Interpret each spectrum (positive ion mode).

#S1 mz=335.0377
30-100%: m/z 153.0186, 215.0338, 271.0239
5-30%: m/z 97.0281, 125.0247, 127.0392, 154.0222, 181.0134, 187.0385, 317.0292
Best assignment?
Ion C15H11O9+, likely [M+H]+ of C15H10O9; structure open. Observed at 6.6 min.
Assigned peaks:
317.0292 C15H9O8+
215.0338 C12H7O4+
187.0385 C11H7O3+
181.0134 C8H5O5+
153.0186 C7H5O4+
97.0281 C5H5O2+

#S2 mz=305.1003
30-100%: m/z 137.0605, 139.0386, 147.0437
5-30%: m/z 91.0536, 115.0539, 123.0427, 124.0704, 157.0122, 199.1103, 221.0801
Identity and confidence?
Ion C16H17O6+, likely [M+H]+ of C16H16O6; structure open. Class: Flavonoids. Observed at 6.8 min.
Assigned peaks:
221.0801 C12H13O4+
199.1103 C14H15O+
157.0122 C6H5O5+
147.0437 C9H7O2+
139.0386 C7H7O3+
123.0427 C7H7O2+
115.0539 C9H7+
91.0536 C7H7+
Candidates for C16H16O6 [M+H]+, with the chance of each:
0.25 Symplocosidin, COc1cc(C2Oc3cc(O)cc(O)c3CC2O)ccc1O
0.16 Meciadanol, COC1Cc2c(O)cc(O)cc2OC1c1ccc(O)c(O)c1
0.09 CC1(c2ccc(O)c(O)c2)Oc2cc(O)cc(O)c2CC1O
0.09 4'-O-Methylcatechin, COc1ccc(C2Oc3cc(O)cc(O)c3CC2O)cc1O
0.07 COc1cc(O)cc(C2Oc3cc(O)cc(O)c3CC2O)c1
0.34 other

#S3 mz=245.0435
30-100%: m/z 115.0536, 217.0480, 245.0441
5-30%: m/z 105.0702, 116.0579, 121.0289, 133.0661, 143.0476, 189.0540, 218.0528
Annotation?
The ion is C13H9O5+. Possibly formed in the source. Observed at 6.8 min.
Assigned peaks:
245.0441 C13H9O5+ (precursor)
217.0480 C12H9O4+
189.0540 C11H9O3+
143.0476 C10H7O+
121.0289 C7H5O2+
115.0536 C9H7+

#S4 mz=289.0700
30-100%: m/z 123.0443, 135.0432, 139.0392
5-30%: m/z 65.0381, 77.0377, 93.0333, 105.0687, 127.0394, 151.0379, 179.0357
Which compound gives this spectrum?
The ion is C15H13O6+. Possibly formed in the source. Observed at 6.8 min.
Assigned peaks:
151.0379 C8H7O3+
139.0392 C7H7O3+
135.0432 C8H7O2+
127.0394 C6H7O3+
123.0443 C7H7O2+
105.0687 C8H9+
93.0333 C6H5O+
77.0377 C6H5+
65.0381 C5H5+

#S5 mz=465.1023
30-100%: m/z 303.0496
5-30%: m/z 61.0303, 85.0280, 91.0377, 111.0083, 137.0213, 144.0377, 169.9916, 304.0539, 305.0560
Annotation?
The ion is C21H21O12+. Class: Flavonoids. Observed at 7.0 min.
Assigned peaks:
303.0496 C15H11O7+
91.0377 C3H7O3+
85.0280 C4H5O2+

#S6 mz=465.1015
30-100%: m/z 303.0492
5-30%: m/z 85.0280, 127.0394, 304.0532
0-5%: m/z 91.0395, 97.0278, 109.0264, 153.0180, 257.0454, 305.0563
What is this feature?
Hyperoside, C21H20O12, [M+H]+, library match (level 2). SMILES O=c1c(OC2OC(CO)C(O)C(O)C2O)c(-c2ccc(O)c(O)c2)oc2cc(O)cc(O)c12 Could also be Isoquercitroside (O=c1c(OC2OC(C(O)CO)C(O)C2O)c(-c2ccc(O)c(O)c2)oc2cc(O)cc(O)c12). (Phenylpropanoids and polyketides / Flavonoids). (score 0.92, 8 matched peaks). Observed at 7.1 min.
Assigned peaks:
303.0492 C15H11O7+
153.0180 C7H5O4+
127.0394 C6H7O3+
97.0278 C5H5O2+
85.0280 C4H5O2+

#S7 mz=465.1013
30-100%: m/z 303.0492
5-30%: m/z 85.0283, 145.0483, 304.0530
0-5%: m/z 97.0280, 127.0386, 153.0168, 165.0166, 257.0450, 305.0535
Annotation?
Putatively Hyperoside (C21H20O12, [M+H]+): O=c1c(OC2OC(CO)C(O)C(O)C2O)c(-c2ccc(O)c(O)c2)oc2cc(O)cc(O)c12 Alternative with the same formula: Isoquercitroside (O=c1c(OC2OC(C(O)CO)C(O)C2O)c(-c2ccc(O)c(O)c2)oc2cc(O)cc(O)c12). (Flavonoids). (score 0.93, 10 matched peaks). Observed at 7.1 min.
Assigned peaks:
303.0492 C15H11O7+
153.0168 C7H5O4+
127.0386 C6H7O3+
97.0280 C5H5O2+
85.0283 C4H5O2+

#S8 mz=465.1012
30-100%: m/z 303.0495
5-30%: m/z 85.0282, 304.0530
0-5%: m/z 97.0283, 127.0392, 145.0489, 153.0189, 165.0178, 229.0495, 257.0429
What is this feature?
Hyperoside, C21H20O12, [M+H]+, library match (level 2). SMILES O=c1c(OC2OC(CO)C(O)C(O)C2O)c(-c2ccc(O)c(O)c2)oc2cc(O)cc(O)c12 Could also be Isoquercitroside (O=c1c(OC2OC(C(O)CO)C(O)C2O)c(-c2ccc(O)c(O)c2)oc2cc(O)cc(O)c12). (Flavonoids). Observed at 7.1 min.
Assigned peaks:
303.0495 C15H11O7+
257.0429 C14H9O5+
229.0495 C13H9O4+
165.0178 C8H5O4+
127.0392 C6H7O3+
97.0283 C5H5O2+
85.0282 C4H5O2+

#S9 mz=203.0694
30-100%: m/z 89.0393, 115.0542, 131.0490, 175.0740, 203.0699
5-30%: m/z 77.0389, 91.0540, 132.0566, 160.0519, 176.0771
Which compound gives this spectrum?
The ion is C12H11O3+. Observed at 7.1 min.
Assigned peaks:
203.0699 C12H11O3+ (precursor)
175.0740 C11H11O2+
160.0519 C10H8O2+•
132.0566 C9H8O+•
131.0490 C9H7O+
115.0542 C9H7+
91.0540 C7H7+
77.0389 C6H5+

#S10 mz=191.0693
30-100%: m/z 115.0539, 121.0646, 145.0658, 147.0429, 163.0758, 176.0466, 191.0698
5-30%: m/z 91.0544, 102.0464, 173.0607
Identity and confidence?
The ion is C11H11O3+. Observed at 7.3 min.
Assigned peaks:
191.0698 C11H11O3+ (precursor)
176.0466 C10H8O3+•
147.0429 C9H7O2+
121.0646 C8H9O+
115.0539 C9H7+
102.0464 C8H6+•
91.0544 C7H7+

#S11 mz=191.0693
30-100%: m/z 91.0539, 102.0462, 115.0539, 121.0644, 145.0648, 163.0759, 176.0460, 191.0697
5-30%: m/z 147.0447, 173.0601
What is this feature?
The ion is C11H11O3+. Observed at 7.3 min.
Assigned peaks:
191.0697 C11H11O3+ (precursor)
176.0460 C10H8O3+•
145.0648 C10H9O+
121.0644 C8H9O+
115.0539 C9H7+
102.0462 C8H6+•
91.0539 C7H7+

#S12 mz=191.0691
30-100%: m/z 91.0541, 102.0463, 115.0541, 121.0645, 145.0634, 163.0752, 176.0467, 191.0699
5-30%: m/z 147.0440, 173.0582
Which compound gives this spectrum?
The ion is C11H11O3+. Observed at 7.3 min.
Assigned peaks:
191.0699 C11H11O3+ (precursor)
176.0467 C10H8O3+•
173.0582 C11H9O2+
163.0752 C10H11O2+
147.0440 C9H7O2+
145.0634 C10H9O+
121.0645 C8H9O+
115.0541 C9H7+
102.0463 C8H6+•
91.0541 C7H7+

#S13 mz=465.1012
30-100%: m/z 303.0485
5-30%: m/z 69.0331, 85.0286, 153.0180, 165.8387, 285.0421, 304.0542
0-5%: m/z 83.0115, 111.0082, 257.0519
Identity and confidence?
The ion is C21H21O12+. Class: Flavonoids. Observed at 7.3 min.
Assigned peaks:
303.0485 C15H11O7+
153.0180 C7H5O4+
85.0286 C4H5O2+
83.0115 C4H3O2+
69.0331 C4H5O+

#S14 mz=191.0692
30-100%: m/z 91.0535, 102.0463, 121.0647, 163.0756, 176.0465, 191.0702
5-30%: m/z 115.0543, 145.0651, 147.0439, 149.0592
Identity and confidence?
Ion C11H11O3+, likely [M+H]+ of C11H10O3; structure open. Observed at 7.3 min.
Assigned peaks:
191.0702 C11H11O3+ (precursor)
176.0465 C10H8O3+•
163.0756 C10H11O2+
149.0592 C9H9O2+
147.0439 C9H7O2+
145.0651 C10H9O+
121.0647 C8H9O+
115.0543 C9H7+
102.0463 C8H6+•
91.0535 C7H7+

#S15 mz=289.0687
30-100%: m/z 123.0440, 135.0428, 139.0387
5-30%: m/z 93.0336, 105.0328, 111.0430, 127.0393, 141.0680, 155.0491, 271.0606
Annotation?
The ion is C15H13O6+. Possibly formed in the source. Observed at 7.3 min.
Assigned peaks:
155.0491 C11H7O+
139.0387 C7H7O3+
135.0428 C8H7O2+
127.0393 C6H7O3+
123.0440 C7H7O2+
111.0430 C6H7O2+
105.0328 C7H5O+
93.0336 C6H5O+

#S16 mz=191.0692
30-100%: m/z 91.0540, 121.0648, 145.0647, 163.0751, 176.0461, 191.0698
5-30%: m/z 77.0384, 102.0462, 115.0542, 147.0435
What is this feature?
The ion is C11H11O3+. Observed at 7.3 min.
Assigned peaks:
191.0698 C11H11O3+ (precursor)
176.0461 C10H8O3+•
163.0751 C10H11O2+
147.0435 C9H7O2+
145.0647 C10H9O+
121.0648 C8H9O+
115.0542 C9H7+
102.0462 C8H6+•
91.0540 C7H7+
77.0384 C6H5+

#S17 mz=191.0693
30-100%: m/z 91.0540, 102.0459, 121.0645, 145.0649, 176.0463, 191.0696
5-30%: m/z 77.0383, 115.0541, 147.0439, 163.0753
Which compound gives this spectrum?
The ion is C11H11O3+. Observed at 7.4 min.
Assigned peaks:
191.0696 C11H11O3+ (precursor)
176.0463 C10H8O3+•
163.0753 C10H11O2+
147.0439 C9H7O2+
145.0649 C10H9O+
121.0645 C8H9O+
115.0541 C9H7+
102.0459 C8H6+•
91.0540 C7H7+
77.0383 C6H5+

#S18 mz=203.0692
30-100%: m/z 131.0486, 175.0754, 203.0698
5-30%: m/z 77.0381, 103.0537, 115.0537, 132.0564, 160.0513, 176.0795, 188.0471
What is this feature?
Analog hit: 3,4-Dimethoxycinnamic acid | COc1ccc(C=CC(=O)O)cc1OC | [M+H-H2O]+ | delta +12.0000 | +C. That gives C12H11O3+. The scaffold is a hypothesis. Observed at 7.5 min.
Assigned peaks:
203.0698 C12H11O3+ (precursor)
175.0754 C11H11O2+
160.0513 C10H8O2+•
132.0564 C9H8O+•
131.0486 C9H7O+
115.0537 C9H7+
103.0537 C8H7+

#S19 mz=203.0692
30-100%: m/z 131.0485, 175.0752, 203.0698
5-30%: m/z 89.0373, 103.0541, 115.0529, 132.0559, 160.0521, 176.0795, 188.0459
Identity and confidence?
The ion is C12H11O3+. Observed at 7.5 min.
Assigned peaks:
203.0698 C12H11O3+ (precursor)
188.0459 C11H8O3+•
175.0752 C11H11O2+
160.0521 C10H8O2+•
132.0559 C9H8O+•
131.0485 C9H7O+
115.0529 C9H7+
103.0541 C8H7+
89.0373 C7H5+

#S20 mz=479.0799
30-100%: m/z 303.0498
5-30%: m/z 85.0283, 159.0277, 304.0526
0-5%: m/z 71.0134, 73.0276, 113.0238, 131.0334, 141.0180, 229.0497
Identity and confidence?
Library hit: Quercetin-3-O-glucuronide; C21H18O13; [M+H]+; O=C(O)C1OC(Oc2c(-c3ccc(O)c(O)c3)oc3cc(O)cc(O)c3c2=O)C(O)C(O)C1O. A positional isomer or stereoisomer could give the same spectrum. Belongs to Phenylpropanoids and polyketides > Flavonoids. Observed at 7.6 min.
Assigned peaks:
303.0498 C15H11O7+
229.0497 C13H9O4+
159.0277 C6H7O5+
141.0180 C6H5O4+
131.0334 C5H7O4+
113.0238 C5H5O3+
85.0283 C4H5O2+
73.0276 C3H5O2+
71.0134 C3H3O2+

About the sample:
Organism or sample type: Nepenthes x ventrata
Instrument: Bruker Daltonics maXis series
Time: 72 h
Material: leaf blade
Method: concentrated injection, positive mode
Treatment: untreated (no prey)
Extract: polar (methanol buffer)
Project: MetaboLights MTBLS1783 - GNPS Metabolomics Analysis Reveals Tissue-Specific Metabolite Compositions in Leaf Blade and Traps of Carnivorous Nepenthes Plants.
